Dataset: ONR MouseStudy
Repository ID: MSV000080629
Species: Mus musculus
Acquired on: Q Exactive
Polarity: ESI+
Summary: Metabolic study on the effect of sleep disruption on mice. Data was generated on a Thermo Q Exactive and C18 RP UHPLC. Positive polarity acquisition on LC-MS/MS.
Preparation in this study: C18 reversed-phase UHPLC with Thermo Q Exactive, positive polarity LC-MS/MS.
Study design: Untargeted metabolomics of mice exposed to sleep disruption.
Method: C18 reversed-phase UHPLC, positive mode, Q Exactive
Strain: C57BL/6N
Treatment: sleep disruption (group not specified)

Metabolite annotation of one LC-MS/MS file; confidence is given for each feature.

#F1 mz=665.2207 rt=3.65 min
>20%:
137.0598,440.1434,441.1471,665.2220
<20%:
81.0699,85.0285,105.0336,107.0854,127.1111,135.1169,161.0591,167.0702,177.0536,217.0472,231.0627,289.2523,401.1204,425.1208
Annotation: C33H38NaO13+; most likely C33H38O13 as [M+Na]+. No structure assigned. Likely class: Furanoid lignans.
Peak formulas, by exact mass: 81.0699 = C6H9+; 85.0285 = C4H5O2+; 105.0336 = C7H5O+; 107.0854 = C8H11+; 127.1111 = C8H15O+; 135.1169 = C10H15+; 161.0591 = C10H9O2+; 167.0702 = C9H11O3+; 177.0536 = C10H9O3+; 217.0472 = C10H10NaO4+; 231.0627 = C11H12NaO4+; 401.1204 = C19H22NaO8+; 440.1434 = C22H25NaO8+•; 665.2220 = C33H38NaO13+ (precursor)
Structure candidates for C33H38O13 [M+Na]+, most likely first: 0.23 HDPP-syringaresinol, COc1cc(C(=O)C(CO)Oc2c(OC)cc(C3OCC4C(c5cc(OC)c(O)c(OC)c5)OCC34)cc2OC)cc(OC)c1O (in silico); 0.77 other

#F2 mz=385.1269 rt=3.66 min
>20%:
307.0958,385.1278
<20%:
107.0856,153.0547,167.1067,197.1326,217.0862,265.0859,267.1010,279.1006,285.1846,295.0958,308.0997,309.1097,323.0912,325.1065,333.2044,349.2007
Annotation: The ion is C21H21O7+.
Peak formulas, by exact mass: 107.0856 = C8H11+; 153.0547 = C8H9O3+; 167.1067 = C10H15O2+; 197.1326 = C15H17+; 217.0862 = C13H13O3+; 265.0859 = C17H13O3+; 267.1010 = C17H15O3+; 279.1006 = C18H15O3+; 295.0958 = C18H15O4+ (loss of C3H6O3); 307.0958 = C19H15O4+ (loss of C2H6O3); 323.0912 = C19H15O5+ (loss of C2H6O2); 325.1065 = C19H17O5+ (loss of C2H4O2); 385.1278 = C21H21O7+ (precursor)

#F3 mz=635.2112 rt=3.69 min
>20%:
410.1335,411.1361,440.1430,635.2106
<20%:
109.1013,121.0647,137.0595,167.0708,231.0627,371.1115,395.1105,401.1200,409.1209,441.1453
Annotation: C32H36NaO12+; most likely C32H36O12 as [M+Na]+. No structure assigned. Likely class: Furanoid lignans.
Peak formulas, by exact mass: 109.1013 = C8H13+; 121.0647 = C8H9O+; 167.0708 = C9H11O3+; 231.0627 = C11H12NaO4+; 401.1200 = C19H22NaO8+; 410.1335 = C21H23NaO7+•; 440.1430 = C22H25NaO8+•; 635.2106 = C32H36NaO12+ (precursor)
Structure candidates for C32H36O12 [M+Na]+, most likely first: 0.10 COc1cc(C2OCC3C(c4cc(OC)c(OC(CO)C(=O)c5cc(OC)c(O)c(OC)c5)c(OC)c4)OCC23)ccc1O (in silico); 0.90 other

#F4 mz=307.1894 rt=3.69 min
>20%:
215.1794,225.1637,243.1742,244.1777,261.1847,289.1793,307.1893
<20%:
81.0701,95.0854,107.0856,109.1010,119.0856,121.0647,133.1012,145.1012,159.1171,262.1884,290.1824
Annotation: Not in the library, but it fragments like a known compound (C=CC1(C)CC(O)C2(CCC3C(C)(C(=O)O)CCCC3(C)C2=O)C1) offset by -28.0313 = -C2H4. Likely C18H26O4, observed as [M+H]+. The formula is firmer than the structure.
Peak formulas, by exact mass: 81.0701 = C6H9+; 95.0854 = C7H11+; 107.0856 = C8H11+; 109.1010 = C8H13+; 119.0856 = C9H11+; 121.0647 = C8H9O+; 133.1012 = C10H13+; 145.1012 = C11H13+; 159.1171 = C12H15+; 215.1794 = C16H23+ (loss of C2H4O4); 225.1637 = C17H21+ (loss of CH6O4); 243.1742 = C17H23O+ (loss of CH2O2 + H2O); 261.1847 = C17H25O2+ (loss of CH2O2); 289.1793 = C18H25O3+ (loss of H2O); 307.1893 = C18H27O4+ (precursor)

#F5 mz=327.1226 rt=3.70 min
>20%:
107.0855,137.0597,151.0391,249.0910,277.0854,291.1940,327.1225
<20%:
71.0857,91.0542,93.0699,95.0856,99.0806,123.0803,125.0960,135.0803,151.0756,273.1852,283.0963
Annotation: The ion is C19H19O5+.
Peak formulas, by exact mass: 71.0857 = C5H11+; 91.0542 = C7H7+; 93.0699 = C7H9+; 95.0856 = C7H11+; 99.0806 = C6H11O+; 107.0855 = C8H11+; 123.0803 = C8H11O+; 125.0960 = C8H13O+; 135.0803 = C9H11O+; 151.0391 = C8H7O3+; 151.0756 = C9H11O2+; 249.0910 = C17H13O2+ (loss of C2H6O3); 277.0854 = C18H13O3+ (loss of CH6O2); 283.0963 = C17H15O4+ (loss of C2H4O); 327.1225 = C19H19O5+ (precursor)

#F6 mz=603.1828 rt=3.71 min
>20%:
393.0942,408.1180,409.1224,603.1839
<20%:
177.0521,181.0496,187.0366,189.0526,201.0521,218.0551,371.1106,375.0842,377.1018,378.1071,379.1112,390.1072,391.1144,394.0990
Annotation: C31H32NaO11+; most likely C31H32O11 as [M+Na]+. No structure assigned. Likely class: 2-arylbenzofuran flavonoids.
Peak formulas, by exact mass: 177.0521 = C8H10NaO3+; 181.0496 = C9H9O4+; 187.0366 = C9H8NaO3+; 189.0526 = C9H10NaO3+; 201.0521 = C10H10NaO3+; 377.1018 = C22H17O6+; 378.1071 = C20H19NaO6+•; 390.1072 = C21H19NaO6+•; 391.1144 = C21H20NaO6+; 393.0942 = C20H18NaO7+; 408.1180 = C21H21NaO7+•; 603.1839 = C31H32NaO11+ (precursor)
Structure candidates for C31H32O11 [M+Na]+, most likely first: 0.16 COc1cc(C(=O)C(CO)Oc2c(OC)cc(C3Oc4c(OC)cc(C=CC=O)cc4C3CO)cc2OC)ccc1O (in silico); 0.84 other

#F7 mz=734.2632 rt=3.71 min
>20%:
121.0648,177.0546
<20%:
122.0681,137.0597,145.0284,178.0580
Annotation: Level 3: related to the [M+NH4]+ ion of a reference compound, COC(=O)C1=COC(OC2OC(CO)C(O)C(O)C2O)C(=CCOC(=O)C=Cc2ccccc2)C1CC(=O)OCCc1ccc(O)cc1, with +CH2O2 (+46.0055 Da). Ion C35H44NO16+, neutral C35H40O16. The scaffold is a hypothesis.
Peak formulas, by exact mass: 121.0648 = C8H9O+; 177.0546 = C10H9O3+

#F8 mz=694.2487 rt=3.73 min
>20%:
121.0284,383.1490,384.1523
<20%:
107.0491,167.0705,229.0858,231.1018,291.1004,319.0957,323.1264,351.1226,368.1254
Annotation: C36H40NO13+; most likely C36H36O13 as [M+NH4]+. No structure assigned.
Peak formulas, by exact mass: 107.0491 = C7H7O+; 121.0284 = C7H5O2+; 167.0705 = C9H11O3+; 229.0858 = C14H13O3+; 231.1018 = C14H15O3+; 291.1004 = C19H15O3+; 319.0957 = C20H15O4+; 323.1264 = C20H19O4+; 351.1226 = C21H19O5+; 383.1490 = C22H23O6+
